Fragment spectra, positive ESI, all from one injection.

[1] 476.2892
- 262.1585/22 = C19H20N+
- 268.1066/29 = C15H14N3O2+
- 320.1339/23
- 321.1451/59
- 322.1531/100 = C19H20N3O2+
- 324.1693/37 = C19H22N3O2+
- 334.1533/73 = C20H20N3O2+
- 335.1586/27
- 336.1688/27 = C20H22N3O2+
- 389.2077/28 = C24H27N3O2+•
- 390.2156/27 = C24H28N3O2+
- 402.2166/30 = C25H28N3O2+
- 404.2321/23 = C25H30N3O2+
- 420.2271/53 = C25H30N3O3+
-> C29H38N3O3+; most likely C29H37N3O3 as [M+H]+. No structure assigned. It comes off at 545 s.

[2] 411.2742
- 69.0704/8 = C5H9+
- 130.0648/21 = C9H8N+
- 198.1271/100 = C14H16N+
- 199.1305/10
- 212.1425/9 = C15H18N+
- 258.1228/17 = C14H16N3O2+
- 266.1894/41 = C19H24N+
- 270.1229/34 = C15H16N3O2+
- 282.1224/10 = C16H16N3O2+
- 338.1845/43 = C20H24N3O2+
- 339.1882/8
- 393.2838/12
- 394.2473/44 = C24H32N3O2+
- 395.2508/11
-> The ion is C24H35N4O2+. This ion alone may not settle the call. It comes off at 546 s.

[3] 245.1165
- 69.0704/29 = C5H9+
- 93.0703/2 = C7H9+
- 107.0854/2 = C8H11+
- 109.1012/2 = C8H13+
- 135.1161/3
- 141.0907/2 = C8H13O2+
- 161.0588/2 = C10H9O2+
- 175.0385/2 = C10H7O3+
- 176.0460/3
- 177.0539/8 = C10H9O3+
- 181.1582/2
- 189.0543/14 = C11H9O3+
- 243.1008/3
- 245.1163/100 = precursor
-> The ion is C15H17O3+. It comes off at 546 s.

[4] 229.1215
- 67.0548/10 = C5H7+
- 69.0703/8 = C5H9+
- 83.0860/9 = C6H11+
- 95.0858/33 = C7H11+
- 108.0444/7
- 109.1013/25 = C8H13+
- 145.0644/18 = C10H9O+
- 159.0804/22 = C11H11O+
- 173.0589/9 = C11H9O2+
- 175.1477/12
- 187.0747/62 = C12H11O2+
- 201.1276/26 = C14H17O+
- 206.9409/7
- 229.1221/100 = precursor
-> The ion is C15H17O2+. It comes off at 547 s.

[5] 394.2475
- 69.0705/12 = C5H9+
- 130.0650/25 = C9H8N+
- 198.1274/100 = C14H16N+
- 199.1308/9
- 210.1274/10 = C15H16N+
- 211.1346/6
- 212.1428/8 = C15H18N+
- 258.1235/10 = C14H16N3O2+
- 266.1897/39 = C19H24N+
- 270.1231/32 = C15H16N3O2+
- 282.1230/11 = C16H16N3O2+
- 338.1848/28 = C20H24N3O2+
- 376.2584/44
- 377.2613/18
-> C24H32N3O2+; most likely C24H31N3O2 as [M+H]+. No structure assigned. Likely class: Carboxylic acids and derivatives. It comes off at 547 s.
Possible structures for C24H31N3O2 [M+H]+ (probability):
- tardioxopiperazine A, C=CC(C)(C)c1[nH]c2ccc(CC=C(C)C)cc2c1CC1N=C(O)C(C)N=C1O (24%)
- C=CC(C)(C)c1[nH]c2c(CC=C(C)C)cccc2c1CC1NC(=O)C(C)NC1=O (20%)
- CC(C)=CCC12CC3C(=O)NC(C)C(=O)N3C1(CC=C(C)C)Nc1ccccc12 (5%)
- CC(C)=CCN1c2ccccc2C2(CC=C(C)C)CC3C(=O)NC(C)C(=O)N3C12 (4%)
- none of these (47%)

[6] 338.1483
- 211.1348/26 = C15H17N+•
- 212.1420/7
- 221.1067/5 = C15H13N2+
- 238.0967/8 = C14H12N3O+
- 239.1180/10 = C15H15N2O+
- 266.0913/100 = C15H12N3O2+
- 267.0949/14
- 270.1225/13 = C15H16N3O2+
- 278.0916/9 = C16H12N3O2+
- 282.1221/12 = C16H16N3O2+
- 292.1427/9 = C18H18N3O+
- 310.1527/5
- 320.1377/43 = C19H18N3O2+
- 338.1479/28 = precursor
-> The ion is C19H20N3O3+. Possibly formed in the source. It comes off at 550 s.

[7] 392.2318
- 69.0704/22 = C5H9+
- 255.0996/17 = C14H13N3O2+•
- 256.1073/100 = C14H14N3O2+
- 257.1105/10
- 265.1335/4
- 268.1074/70 = C15H14N3O2+
- 269.1104/8
- 293.1283/5 = C18H17N2O2+
- 308.1384/6 = C18H18N3O2+
- 323.1614/21 = C19H21N3O2+•
- 324.1689/25 = C19H22N3O2+
- 336.1692/26 = C20H22N3O2+
- 337.1734/4
- 376.2580/22
-> C24H30N3O2+; most likely C24H29N3O2 as [M+H]+. No structure assigned. It comes off at 551 s.
Possible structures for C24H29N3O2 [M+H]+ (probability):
- isoechinulin A, C=CC(C)(C)c1[nH]c2ccc(CC=C(C)C)cc2c1C=C1NC(=O)C(C)NC1=O (10%)
- Neoechinulin D, C=CC(C)(C)c1[nH]c2cc(CC=C(C)C)ccc2c1C=C1N=C(O)C(C)N=C1O (4%)
- none of these (86%)

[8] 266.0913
- 98.9842/5
- 169.0752/9 = C11H9N2+
- 195.1041/2
- 197.0701/5 = C12H9N2O+
- 197.1185/1
- 198.1271/2
- 210.1270/20
- 211.1312/2
- 215.0810/4
- 238.0965/61 = C14H12N3O+
- 239.0995/5
- 266.0914/100 = precursor
-> The ion is C15H12N3O2+. Possibly formed in the source. It comes off at 551 s.

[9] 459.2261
- 91.0543/7 = C7H7+
- 117.0699/24 = C9H9+
- 119.0490/100 = C8H7O+
- 120.0526/4
- 134.0963/18 = C9H12N+
- 177.0911/6 = C11H13O2+
- 194.1173/18 = C11H16NO2+
- 238.1220/17 = C16H16NO+
- 264.1733/7 = C19H22N+
-> C28H31N2O4+; most likely C28H30N2O4 as [M+H]+. No structure assigned. It comes off at 552 s.
Possible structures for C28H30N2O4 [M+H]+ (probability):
- CC(=O)OCC(Cc1ccccc1)NC(=O)C(Cc1ccccc1)NC(=O)c1ccc(C)cc1 (in silico) (17%)
- none of these (83%)

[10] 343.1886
- 69.0704/12 = C5H9+
- 179.0341/15 = C9H7O4+
- 185.0956/11 = C13H13O+
- 213.0905/64 = C14H13O2+
- 217.0856/18 = C13H13O3+
- 223.0750/10
- 227.1061/10 = C15H15O2+
- 228.0769/11 = C14H12O3+•
- 232.0725/35 = C13H12O4+•
- 233.0793/11 = C13H13O4+
- 241.0854/100 = C15H13O3+
- 242.0903/14
- 259.0957/14 = C15H15O4+
- 287.1270/31 = C17H19O4+
-> C21H27O4+; most likely C21H26O4 as [M+H]+. No structure assigned. It comes off at 553 s.

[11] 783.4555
- 69.0704/11 = C5H9+
- 255.0993/8 = C12H11N6O+
- 256.1071/90 = C14H14N3O2+
- 257.1103/6
- 268.1071/51 = C15H14N3O2+
- 269.1109/3
- 293.1275/4 = C18H17N2O2+
- 322.1528/3
- 323.1611/23 = C17H19N6O+
- 324.1691/100
- 325.1724/9
- 336.1688/37
- 337.1720/4
- 392.2319/3
-> The ion is C48H59N6O4+. It comes off at 553 s.
Possible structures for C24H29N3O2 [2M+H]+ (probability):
- Neoechinulin D, C=CC(C)(C)c1[nH]c2cc(CC=C(C)C)ccc2c1C=C1N=C(O)C(C)N=C1O (18%)
- isoechinulin A, C=CC(C)(C)c1[nH]c2ccc(CC=C(C)C)cc2c1C=C1NC(=O)C(C)NC1=O (14%)
- variecolorin G, C=CC(C)(C)c1[nH]c2c(CC=C(C)C)cccc2c1C=C1N=C(O)C(C)N=C1O (3%)
- none of these (65%)

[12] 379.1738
- 57.0704/32 = C4H9+
- 67.0547/14 = C5H7+
- 69.0704/100 = C5H9+
- 81.0702/35 = C6H9+
- 83.0858/53 = C6H11+
- 95.0857/35 = C7H11+
- 107.0857/29 = C8H11+
- 121.1009/17 = C9H13+
- 133.1013/17 = C10H13+
- 145.1011/41 = C11H13+
- 159.1156/27
- 243.1383/29 = C16H19O2+
- 259.1322/47 = C16H19O3+
- 261.1495/16 = C16H21O3+
-> C20H27O7+; most likely C20H26O7 as [M+H]+. No structure assigned. It comes off at 554 s.

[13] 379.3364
- 57.0704/19 = C4H9+
- 69.0703/100 = C5H9+
- 81.0703/27 = C6H9+
- 83.0860/27 = C6H11+
- 95.0856/18 = C7H11+
- 107.0856/11 = C8H11+
- 109.1013/12 = C8H13+
- 121.1011/23 = C9H13+
- 135.1164/12 = C10H15+
- 145.1010/28 = C11H13+
- 147.1167/11 = C11H15+
- 159.1166/31 = C12H15+
- 259.1324/11
- 333.1325/12
-> The ion is C28H43+. Likely class: Steroids and steroid derivatives. It comes off at 555 s.
Possible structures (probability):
- Ergosterol, CC(C)C(C)C=CC(C)C1CCC2C3=CC=C4CC(O)CCC4(C)C3CCC21C as [M+H-H2O]+ (26%)
- CC(C)C(C)C=CC(C)C1CCC2C3C(O)C=C4CC(O)CCC4(C)C3CCC12C as [M+H-2H2O]+ (8%)
- CC1=C(C=CC2=CCCC3(C)C2CCC3C(C)C=CC(C)C(C)C)CC(O)CC1 as [M+H-H2O]+ (4%)
- ergosta-7,22-diene-3beta,6beta-diol, CC(C)C(C)C=CC(C)C1CCC2C3=CC(O)C4CC(O)CCC4(C)C3CCC21C as [M+H-2H2O]+ (3%)
- none of these (59%)

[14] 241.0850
- 59.0497/21 = C3H7O+
- 66.9180/4
- 70.9688/4
- 103.0756/22
- 105.0333/6 = C7H5O+
- 146.8411/4
- 149.0229/6 = C8H5O3+
- 164.0797/8
- 167.0347/6
- 185.0957/7 = C13H13O+
- 198.0675/7 = C13H10O2+•
- 213.0903/38 = C14H13O2+
- 223.0757/6 = C15H11O2+
- 241.0853/100 = precursor
-> The ion is C15H13O3+. It comes off at 556 s.

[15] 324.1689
- 69.0704/33 = C5H9+
- 156.0679/3
- 185.0702/6 = C11H9N2O+
- 228.1131/2 = C13H14N3O+
- 238.0960/3 = C14H12N3O+
- 239.0806/2 = C14H11N2O2+
- 255.0995/29 = C14H13N3O2+•
- 256.1071/100 = C14H14N3O2+
- 257.1110/10
- 268.1072/27 = C15H14N3O2+
- 269.1096/3
- 308.1368/2
- 324.1687/13 = precursor
-> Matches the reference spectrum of neoechinulin A. Formula C19H21N3O2, ion [M+H]+, structure C=CC(C)(C)c1[nH]c2ccccc2c1C=C1NC(=O)C(C)NC1=O. The isomer C=CC(C)(C)c1[nH]c2ccccc2c1Cc1[nH]c(=O)c(C)nc1O fits about as well. Possibly an in-source product of scan 11. It comes off at 557 s.

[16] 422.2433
- 266.0913/26 = C15H12N3O2+
- 270.1229/8 = C15H16N3O2+
- 280.1684/41 = C19H22NO+
- 294.1849/14 = C20H24NO+
- 295.1919/100 = C20H25NO+•
- 295.2224/7
- 296.1953/15
- 320.1378/15 = C19H18N3O2+
- 322.1906/9 = C20H24N3O+
- 334.1549/13 = C20H20N3O2+
- 350.1852/18 = C21H24N3O2+
- 354.1811/9 = C20H24N3O3+
- 376.2600/22
- 422.2440/46 = precursor
-> The ion is C25H32N3O3+. Possibly formed in the source. It comes off at 558 s.

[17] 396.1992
- 130.0648/16
- 198.1272/38 = C14H16N+
- 199.1306/64
- 217.0847/19 = C13H13O3+
- 231.1377/20 = C15H19O2+
- 243.1371/24 = C16H19O2+
- 259.1326/68 = C16H19O3+
- 261.1479/22 = C16H21O3+
- 267.1922/25
- 271.1272/17
- 287.1256/20
- 333.1314/100 = C18H21O6+
- 339.1855/28
- 351.1413/35
-> The ion is C20H30NO7+. It comes off at 559 s.

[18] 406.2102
- 69.0704/9 = C5H9+
- 254.0913/7 = C14H12N3O2+
- 266.0914/100 = C15H12N3O2+
- 267.0951/11
- 278.0913/19 = C16H12N3O2+
- 279.1971/8
- 292.1432/6 = C18H18N3O+
- 320.1376/43 = C19H18N3O2+
- 321.1408/8
- 332.1368/8
- 334.1530/41 = C20H20N3O2+
- 335.1560/7
- 338.1477/20
- 350.1479/15 = C20H20N3O3+
-> C24H28N3O3+; most likely C24H27N3O3 as [M+H]+. No structure assigned. It comes off at 559 s.
Possible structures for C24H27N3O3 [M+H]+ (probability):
- C=CC(C)(C)c1[nH]c2ccc(CC3OC3(C)C)cc2c1C=c1[nH]c(=O)c(=C)[nH]c1=O (8%)
- C=CC(C)(C)c1[nH]c2ccc(CC(O)C(=C)C)cc2c1C=c1[nH]c(=O)c(=C)[nH]c1=O (in silico) (4%)
- none of these (88%)

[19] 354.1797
- 81.0701/3
- 135.1171/3
- 207.0284/3
- 209.1184/3
- 226.1221/7 = C15H16NO+
- 227.1297/100 = C15H17NO+•
- 228.1338/15
- 254.1285/4 = C15H16N3O+
- 255.1502/3
- 270.1231/8 = C15H16N3O2+
- 282.1214/18
- 284.1419/3
- 336.1675/8
- 354.1792/46 = precursor
-> Tentative composition C20H24N3O3+. It comes off at 561 s.

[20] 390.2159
- 69.0704/43 = C5H9+
- 226.0966/10 = C13H12N3O+
- 253.0836/17 = C14H11N3O2+•
- 254.0914/100 = C14H12N3O2+
- 255.0949/9
- 266.0915/60 = C15H12N3O2+
- 267.0946/7
- 306.1219/11 = C18H16N3O2+
- 306.1581/6 = C19H20N3O+
- 321.1455/28 = C19H19N3O2+•
- 322.1525/30
- 323.1559/4
- 334.1528/42 = C20H20N3O2+
- 335.1561/7
-> C24H28N3O2+; most likely C24H27N3O2 as [M+H]+. No structure assigned. Likely class: Indoles and derivatives. It comes off at 561 s.
Possible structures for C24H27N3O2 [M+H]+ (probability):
- C=CC(C)(C)c1[nH]c2c(CC=C(C)C)cccc2c1C=c1nc(O)c(=C)[nH]c1=O (12%)
- C=CC(C)(C)c1[nH]c2cc(CC=C(C)C)ccc2c1C=c1nc(O)c(=C)nc1O (10%)
- C=CC(C)(C)c1[nH]c2ccc(CC=C(C)C)cc2c1C=c1nc(O)c(=C)[nH]c1=O (7%)
- none of these (71%)

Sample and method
Organisms in the study include: Bacteria, Fungi
MS platform: Q Exactive Plus
Study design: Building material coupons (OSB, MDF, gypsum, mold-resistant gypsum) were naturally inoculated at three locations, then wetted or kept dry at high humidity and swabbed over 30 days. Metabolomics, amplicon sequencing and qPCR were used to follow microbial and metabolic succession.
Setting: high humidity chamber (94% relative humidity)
Material: building material coupon swab
Data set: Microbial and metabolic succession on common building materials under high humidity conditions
